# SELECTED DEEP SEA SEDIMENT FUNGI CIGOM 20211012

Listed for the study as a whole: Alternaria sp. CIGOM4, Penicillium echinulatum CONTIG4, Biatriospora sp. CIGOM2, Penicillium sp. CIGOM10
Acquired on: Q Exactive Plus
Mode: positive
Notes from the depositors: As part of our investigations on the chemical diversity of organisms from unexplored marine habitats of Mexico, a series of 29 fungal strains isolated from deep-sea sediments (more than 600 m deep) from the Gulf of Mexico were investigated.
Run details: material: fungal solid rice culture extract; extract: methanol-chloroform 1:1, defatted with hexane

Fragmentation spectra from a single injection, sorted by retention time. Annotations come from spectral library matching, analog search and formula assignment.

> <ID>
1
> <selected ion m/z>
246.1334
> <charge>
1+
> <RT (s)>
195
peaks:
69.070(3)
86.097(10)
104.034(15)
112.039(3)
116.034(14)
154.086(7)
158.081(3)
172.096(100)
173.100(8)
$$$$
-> Ion C11H20NO5+, likely [M+H]+ of C11H19NO5; structure open. Likely class: Carboxylic acids and derivatives.
Assigned peaks: 86.097 C5H12N+ | 104.034 C3H6NO3+ | 116.034 C4H6NO3+ | 154.086 C8H12NO2+ loss of C3H8O3 | 172.096 C8H14NO3+ loss of C3H6O2

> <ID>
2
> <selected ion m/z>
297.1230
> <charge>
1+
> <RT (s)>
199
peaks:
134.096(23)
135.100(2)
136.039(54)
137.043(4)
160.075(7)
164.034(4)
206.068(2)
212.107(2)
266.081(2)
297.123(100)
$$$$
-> Ion C17H17N2O3+, likely [M+H]+ of C17H16N2O3; structure open. Likely class: Benzodiazepines.
Assigned peaks: 134.096 C9H12N+ | 136.039 C7H6NO2+ | 160.075 C10H10NO+ | 164.034 C8H6NO3+ | 297.123 C17H17N2O3+ (precursor)
Ranked candidates for C17H16N2O3 [M+H]+: CN1C(=O)c2cc(O)ccc2NC(=O)C1Cc1ccccc1 (in silico) (0.17) | not listed (0.83)

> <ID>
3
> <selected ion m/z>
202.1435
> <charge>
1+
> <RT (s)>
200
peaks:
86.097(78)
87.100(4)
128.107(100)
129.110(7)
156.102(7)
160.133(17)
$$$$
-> Level 3: related to the [M+H]+ ion of N-acetyl-l-leucine, CC(=O)NC(CC(C)C)C(=O)O, with +C2H4 (+28.0313 Da). So [M+H]+ of C10H19NO3.
Assigned peaks: 86.097 C5H12N+ | 128.107 C7H14NO+ loss of C3H6O2 | 156.102 C8H14NO2+ loss of C2H6O | 160.133 C8H18NO2+ loss of C2H2O

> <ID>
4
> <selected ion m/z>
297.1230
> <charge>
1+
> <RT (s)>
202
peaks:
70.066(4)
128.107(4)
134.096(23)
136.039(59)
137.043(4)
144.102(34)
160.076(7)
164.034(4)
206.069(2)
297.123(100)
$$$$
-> Ion C17H17N2O3+, likely [M+H]+ of C17H16N2O3; structure open. Likely class: Benzodiazepines.
Assigned peaks: 70.066 C4H8N+ | 134.096 C9H12N+ | 136.039 C7H6NO2+ | 160.076 C10H10NO+ | 164.034 C8H6NO3+ | 297.123 C17H17N2O3+ (precursor)
Ranked candidates for C17H16N2O3 [M+H]+: CN1C(=O)c2cc(O)ccc2NC(=O)C1Cc1ccccc1 (in silico) (0.17) | not listed (0.83)

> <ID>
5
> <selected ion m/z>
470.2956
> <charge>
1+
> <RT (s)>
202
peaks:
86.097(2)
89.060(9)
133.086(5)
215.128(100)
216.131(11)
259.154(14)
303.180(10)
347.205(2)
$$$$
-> Ion C21H44NO10+, likely [M+NH4]+ of C21H40O10; structure open.
Assigned peaks: 89.060 C4H9O2+ | 133.086 C6H13O3+ | 215.128 C11H19O4+
Ranked candidates for C21H40O10 [M+NH4]+: O=C(O)CCCCCCCC(=O)OCCOCCOCCOCCOCCOCCO (in silico) (0.21) | not listed (0.79)

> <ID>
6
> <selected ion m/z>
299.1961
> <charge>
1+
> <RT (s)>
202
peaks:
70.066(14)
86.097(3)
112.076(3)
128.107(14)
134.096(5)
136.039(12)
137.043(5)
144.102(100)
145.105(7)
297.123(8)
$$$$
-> Ion C15H27N2O4+, likely [M+H]+ of C15H26N2O4; structure open. Likely class: Carboxylic acids and derivatives.
Assigned peaks: 70.066 C4H8N+ | 128.107 C7H14NO+ | 134.096 C9H12N+ | 136.039 C7H6NO2+ | 144.102 C7H14NO2+

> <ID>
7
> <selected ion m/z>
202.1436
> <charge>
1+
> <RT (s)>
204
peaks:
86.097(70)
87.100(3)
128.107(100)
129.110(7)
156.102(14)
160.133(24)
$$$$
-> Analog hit: N-acetyl-l-leucine | CC(=O)NC(CC(C)C)C(=O)O | [M+H]+ | delta +28.0313 | +C2H4. Likely C10H19NO3, observed as [M+H]+.
Assigned peaks: 86.097 C5H12N+ | 128.107 C7H14NO+ loss of C3H6O2 | 156.102 C8H14NO2+ loss of C2H6O | 160.133 C8H18NO2+ loss of C2H2O

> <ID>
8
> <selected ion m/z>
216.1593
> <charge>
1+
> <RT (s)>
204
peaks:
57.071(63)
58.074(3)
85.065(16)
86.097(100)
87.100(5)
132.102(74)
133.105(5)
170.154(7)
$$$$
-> Ion C11H22NO3+, likely [M+H]+ of C11H21NO3; structure open. Likely class: Carboxylic acids and derivatives.
Assigned peaks: 57.071 C4H9+ | 85.065 C5H9O+ | 86.097 C5H12N+ | 132.102 C6H14NO2+ loss of C5H8O | 170.154 C10H20NO+ loss of CH2O2

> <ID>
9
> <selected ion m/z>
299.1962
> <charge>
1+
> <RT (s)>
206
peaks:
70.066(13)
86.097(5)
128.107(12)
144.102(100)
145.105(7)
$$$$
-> Ion C15H27N2O4+, likely [M+H]+ of C15H26N2O4; structure open. Likely class: Carboxylic acids and derivatives.
Assigned peaks: 70.066 C4H8N+ | 86.097 C5H12N+ | 128.107 C7H14NO+ | 144.102 C7H14NO2+

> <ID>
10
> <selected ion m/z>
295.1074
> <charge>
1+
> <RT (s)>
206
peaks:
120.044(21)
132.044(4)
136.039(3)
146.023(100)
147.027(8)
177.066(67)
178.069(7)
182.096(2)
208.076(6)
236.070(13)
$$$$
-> [M+H]+, C17H14N2O3, CN1C(=O)c2ccccc2NC(=O)C12OC2c1ccccc1, cyclopenin [level 2].
Assigned peaks: 120.044 C7H6NO+ | 132.044 C8H6NO+ | 177.066 C9H9N2O2+ | 182.096 C13H12N+ | 208.076 C14H10NO+ loss of C3H5NO2 | 236.070 C15H10NO2+ loss of C2H5NO

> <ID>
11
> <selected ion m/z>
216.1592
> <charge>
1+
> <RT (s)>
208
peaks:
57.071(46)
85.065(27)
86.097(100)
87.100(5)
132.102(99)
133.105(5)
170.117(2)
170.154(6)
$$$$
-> Ion C11H22NO3+, likely [M+H]+ of C11H21NO3; structure open. Likely class: Carboxylic acids and derivatives.
Assigned peaks: 57.071 C4H9+ | 85.065 C5H9O+ | 86.097 C5H12N+ | 132.102 C6H14NO2+ loss of C5H8O | 170.154 C10H20NO+ loss of CH2O2

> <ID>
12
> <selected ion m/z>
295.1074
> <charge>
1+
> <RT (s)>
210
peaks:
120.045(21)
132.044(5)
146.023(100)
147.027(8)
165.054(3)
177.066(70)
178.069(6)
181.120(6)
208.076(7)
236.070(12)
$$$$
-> C17H14N2O3, seen as [M+H]+. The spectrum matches cyclopenin, CN1C(=O)c2ccccc2NC(=O)C12OC2c1ccccc1 (MSI level 2). Belongs to Benzodiazepines.
Assigned peaks: 120.045 C7H6NO+ | 132.044 C8H6NO+ | 177.066 C9H9N2O2+ | 208.076 C14H10NO+ loss of C3H5NO2 | 236.070 C15H10NO2+ loss of C2H5NO

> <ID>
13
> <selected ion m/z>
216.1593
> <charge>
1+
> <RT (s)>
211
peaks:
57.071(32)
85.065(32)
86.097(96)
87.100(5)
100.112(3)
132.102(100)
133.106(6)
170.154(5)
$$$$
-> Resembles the [M+H]+ spectrum of Leu-C7:0 (CCCCCCC(=O)NC(CC(C)C)C(=O)O, m/z 244.1907); the precursor differs by -C2H4. Likely C11H21NO3, observed as [M+H]+.
Assigned peaks: 57.071 C4H9+ | 85.065 C5H9O+ | 86.097 C5H12N+ | 132.102 C6H14NO2+ loss of C5H8O | 170.154 C10H20NO+ loss of CH2O2

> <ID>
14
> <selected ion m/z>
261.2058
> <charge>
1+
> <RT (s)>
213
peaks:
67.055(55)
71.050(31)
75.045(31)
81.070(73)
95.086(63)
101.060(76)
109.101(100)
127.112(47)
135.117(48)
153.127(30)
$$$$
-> Ion C14H29O4+, likely [M+H]+ of C14H28O4; structure open.
Assigned peaks: 67.055 C5H7+ | 71.050 C4H7O+ | 75.045 C3H7O2+ | 81.070 C6H9+ | 95.086 C7H11+ | 101.060 C5H9O2+ | 109.101 C8H13+ | 127.112 C8H15O+

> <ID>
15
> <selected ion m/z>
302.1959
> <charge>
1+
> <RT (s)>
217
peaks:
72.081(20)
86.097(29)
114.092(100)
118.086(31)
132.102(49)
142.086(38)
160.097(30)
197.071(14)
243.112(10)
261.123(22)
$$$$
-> Ion C15H28NO5+, likely [M+H]+ of C15H27NO5; structure open. Likely class: Carboxylic acids and derivatives.
Assigned peaks: 72.081 C4H10N+ | 86.097 C5H12N+ | 114.092 C6H12NO+ | 118.086 C5H12NO2+ | 132.102 C6H14NO2+ | 142.086 C7H12NO2+ | 160.097 C7H14NO3+

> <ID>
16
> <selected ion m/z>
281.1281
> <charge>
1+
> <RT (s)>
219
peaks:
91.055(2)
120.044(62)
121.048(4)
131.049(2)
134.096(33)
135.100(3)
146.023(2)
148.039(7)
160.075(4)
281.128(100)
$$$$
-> [M+H]+ of cyclopeptine (C17H16N2O2); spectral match. CN1C(=O)c2ccccc2NC(=O)C1Cc1ccccc1.
Assigned peaks: 91.055 C7H7+ benzyl/tropylium | 120.044 C7H6NO+ | 131.049 C9H7O+ | 134.096 C9H12N+ | 148.039 C8H6NO2+ | 160.075 C10H10NO+ | 281.128 C17H17N2O2+ (precursor)

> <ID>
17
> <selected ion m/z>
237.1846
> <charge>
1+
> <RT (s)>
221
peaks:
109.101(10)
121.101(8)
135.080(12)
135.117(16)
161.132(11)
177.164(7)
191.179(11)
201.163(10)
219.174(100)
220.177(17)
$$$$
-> Composition C15H25O2+; not identified further. Likely class: Prenol lipids.
Assigned peaks: 109.101 C8H13+ | 135.080 C9H11O+ | 161.132 C12H17+ loss of C3H8O2 | 177.164 C13H21+ loss of C2H4O2 | 191.179 C14H23+ loss of CH2O2 | 201.163 C15H21+ loss of 2 H2O | 219.174 C15H23O+ loss of H2O

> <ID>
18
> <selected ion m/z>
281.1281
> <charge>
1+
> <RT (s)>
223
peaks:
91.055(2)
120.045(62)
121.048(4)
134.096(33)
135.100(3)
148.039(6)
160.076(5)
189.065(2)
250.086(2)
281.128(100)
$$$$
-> [M+H]+, C17H16N2O2, CN1C(=O)c2ccccc2NC(=O)C1Cc1ccccc1, cyclopeptine [level 2] Isomers are not excluded.
Assigned peaks: 91.055 C7H7+ benzyl/tropylium | 120.045 C7H6NO+ | 134.096 C9H12N+ | 148.039 C8H6NO2+ | 160.076 C10H10NO+ | 189.065 C10H9N2O2+ from *C1C(=O)Nc2ccccc2C(=O)N1C | 250.086 C16H12NO2+ loss of CH5N | 281.128 C17H17N2O2+ (precursor)

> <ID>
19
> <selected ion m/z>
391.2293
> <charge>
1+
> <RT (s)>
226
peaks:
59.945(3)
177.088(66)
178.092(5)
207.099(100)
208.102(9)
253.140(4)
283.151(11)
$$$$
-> Hexa(methoxymethyl)melamine, C15H30N6O6, [M+H]+, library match (level 2). SMILES COCN(COC)c1nc(N(COC)COC)nc(N(COC)COC)n1.
Assigned peaks: 253.140 C9H21N2O6+

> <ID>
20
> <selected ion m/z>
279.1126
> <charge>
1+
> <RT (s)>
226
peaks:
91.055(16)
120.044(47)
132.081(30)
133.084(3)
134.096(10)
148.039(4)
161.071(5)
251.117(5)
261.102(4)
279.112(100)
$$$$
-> Neutral formula C17H14N2O2 ([M+H]+); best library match 3-benzylidene-4-methyl-1H-1,4-benzodiazepine-2,5-dione, SMILES CN1C(=O)c2ccccc2NC(=O)C1=Cc1ccccc1.
Assigned peaks: 91.055 C7H7+ benzyl/tropylium | 120.044 C7H6NO+ | 132.081 C9H10N+ | 148.039 C8H6NO2+ | 161.071 C9H9N2O+ | 251.117 C16H15N2O+ loss of CO | 279.112 C17H15N2O2+ (precursor)

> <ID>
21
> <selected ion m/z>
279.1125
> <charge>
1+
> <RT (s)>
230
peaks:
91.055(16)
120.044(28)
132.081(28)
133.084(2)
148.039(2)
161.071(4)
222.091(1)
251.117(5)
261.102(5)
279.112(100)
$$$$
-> C17H14N2O2, seen as [M+H]+. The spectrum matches 3-benzylidene-4-methyl-1H-1,4-benzodiazepine-2,5-dione, CN1C(=O)c2ccccc2NC(=O)C1=Cc1ccccc1 (MSI level 2). (Benzodiazepines).
Assigned peaks: 91.055 C7H7+ benzyl/tropylium | 120.044 C7H6NO+ | 132.081 C9H10N+ | 148.039 C8H6NO2+ | 161.071 C9H9N2O+ | 222.091 C15H12NO+ loss of C2H3NO | 261.102 C17H13N2O+ loss of H2O | 279.112 C17H15N2O2+ (precursor)

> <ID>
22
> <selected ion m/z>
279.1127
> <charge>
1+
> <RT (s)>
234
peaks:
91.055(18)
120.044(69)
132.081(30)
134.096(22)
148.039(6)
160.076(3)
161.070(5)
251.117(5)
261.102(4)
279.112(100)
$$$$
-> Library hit: 3-benzylidene-4-methyl-1H-1,4-benzodiazepine-2,5-dione; C17H14N2O2; [M+H]+; O=C1Nc2ccccc2C(=O)N(C)C1=Cc1ccccc1. Belongs to Organoheterocyclic compounds / Benzodiazepines.
Assigned peaks: 91.055 C7H7+ benzyl/tropylium | 120.044 C7H6NO+ | 132.081 C9H10N+ | 148.039 C8H6NO2+ | 161.070 C9H9N2O+ | 251.117 C16H15N2O+ loss of CO | 261.102 C17H13N2O+ loss of H2O | 279.112 C17H15N2O2+ (precursor)

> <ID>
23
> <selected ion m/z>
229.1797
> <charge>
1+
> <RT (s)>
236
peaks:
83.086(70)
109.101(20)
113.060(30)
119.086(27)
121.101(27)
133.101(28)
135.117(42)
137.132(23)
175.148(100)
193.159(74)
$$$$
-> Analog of 3-hydroxylauric acid (CCCCCCCCCC(O)CC(=O)O); mass difference +12.0000, +C. Formula C13H24O3, [M+H]+. Treat the relationship as a lead only.
Assigned peaks: 83.086 C6H11+ | 109.101 C8H13+ | 113.060 C6H9O2+ | 119.086 C9H11+ | 133.101 C10H13+ loss of C3H12O3 | 137.132 C10H17+ loss of C3H8O3 | 175.148 C13H19+ loss of 3 H2O | 193.159 C13H21O+ loss of 2 H2O

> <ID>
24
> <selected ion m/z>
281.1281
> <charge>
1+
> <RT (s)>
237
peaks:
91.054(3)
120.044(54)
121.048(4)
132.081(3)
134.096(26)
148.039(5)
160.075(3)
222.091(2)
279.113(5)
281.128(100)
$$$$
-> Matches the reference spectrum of cyclopeptine. Formula C17H16N2O2, ion [M+H]+, structure CN1C(=O)c2ccccc2NC(=O)C1Cc1ccccc1.
Assigned peaks: 91.054 C7H7+ benzyl/tropylium | 120.044 C7H6NO+ | 132.081 C9H10N+ | 134.096 C9H12N+ | 148.039 C8H6NO2+ | 160.075 C10H10NO+ | 222.091 C15H12NO+ loss of C2H5NO | 281.128 C17H17N2O2+ (precursor)

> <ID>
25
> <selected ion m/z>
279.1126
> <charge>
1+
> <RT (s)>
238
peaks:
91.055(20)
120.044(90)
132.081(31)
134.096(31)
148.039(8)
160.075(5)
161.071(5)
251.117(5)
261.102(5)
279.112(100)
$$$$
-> Level 2: 3-benzylidene-4-methyl-1H-1,4-benzodiazepine-2,5-dione | C17H14N2O2 | [M+H]+ | c12ccccc1NC(=O)C(=Cc1ccccc1)N(C)C2=O.
Assigned peaks: 91.055 C7H7+ benzyl/tropylium | 120.044 C7H6NO+ | 132.081 C9H10N+ | 148.039 C8H6NO2+ | 161.071 C9H9N2O+ | 261.102 C17H13N2O+ loss of H2O | 279.112 C17H15N2O2+ (precursor)

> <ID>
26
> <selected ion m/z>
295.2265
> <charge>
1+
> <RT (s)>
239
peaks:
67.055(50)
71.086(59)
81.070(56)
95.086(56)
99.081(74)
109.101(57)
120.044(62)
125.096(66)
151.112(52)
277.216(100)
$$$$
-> Composition C18H31O3+; not identified further. Likely class: Fatty Acyls.
Assigned peaks: 67.055 C5H7+ | 71.086 C5H11+ | 81.070 C6H9+ | 95.086 C7H11+ | 99.081 C6H11O+ | 109.101 C8H13+ | 125.096 C8H13O+ | 151.112 C10H15O+ | 277.216 C18H29O2+ loss of H2O

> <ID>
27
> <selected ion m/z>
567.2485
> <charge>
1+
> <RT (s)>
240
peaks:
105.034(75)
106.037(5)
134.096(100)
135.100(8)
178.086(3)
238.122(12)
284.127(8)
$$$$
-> Unknown.

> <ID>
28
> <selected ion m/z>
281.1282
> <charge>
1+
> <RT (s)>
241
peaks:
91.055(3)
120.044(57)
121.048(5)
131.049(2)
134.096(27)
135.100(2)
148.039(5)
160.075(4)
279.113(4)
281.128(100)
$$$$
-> Level 2: cyclopeptine | C17H16N2O2 | [M+H]+ | CN1C(=O)c2ccccc2NC(=O)C1Cc1ccccc1. Compound class: Organoheterocyclic compounds / Benzodiazepines.
Assigned peaks: 91.055 C7H7+ benzyl/tropylium | 120.044 C7H6NO+ | 131.049 C9H7O+ | 134.096 C9H12N+ | 148.039 C8H6NO2+ | 160.075 C10H10NO+ | 281.128 C17H17N2O2+ (precursor)

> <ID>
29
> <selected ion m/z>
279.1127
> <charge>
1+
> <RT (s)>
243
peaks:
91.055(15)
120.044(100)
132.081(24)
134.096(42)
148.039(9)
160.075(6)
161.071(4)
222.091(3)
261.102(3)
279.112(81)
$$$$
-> Formula C17H14N2O2, ion [M+H]+. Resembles 3-benzylidene-4-methyl-1H-1,4-benzodiazepine-2,5-dione (C1(=O)c2ccccc2NC(=O)C(=Cc2ccccc2)N1C) but not peak for peak; possibly an isomer. Class: Organoheterocyclic compounds > Benzodiazepines.
Assigned peaks: 91.055 C7H7+ | 120.044 C7H6NO+ | 132.081 C9H10N+ | 148.039 C8H6NO2+ | 161.071 C9H9N2O+ | 261.102 C17H13N2O+ loss of H2O | 279.112 C17H15N2O2+ (precursor)

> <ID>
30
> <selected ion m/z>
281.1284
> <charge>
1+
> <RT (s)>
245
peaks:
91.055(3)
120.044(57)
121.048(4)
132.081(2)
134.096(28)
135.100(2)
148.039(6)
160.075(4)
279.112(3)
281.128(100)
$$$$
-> Level 2: cyclopeptine | C17H16N2O2 | [M+H]+ | CN1C(=O)c2ccccc2NC(=O)C1Cc1ccccc1.
Assigned peaks: 91.055 C7H7+ benzyl/tropylium | 120.044 C7H6NO+ | 134.096 C9H12N+ | 148.039 C8H6NO2+ | 160.075 C10H10NO+ | 281.128 C17H17N2O2+ (precursor)
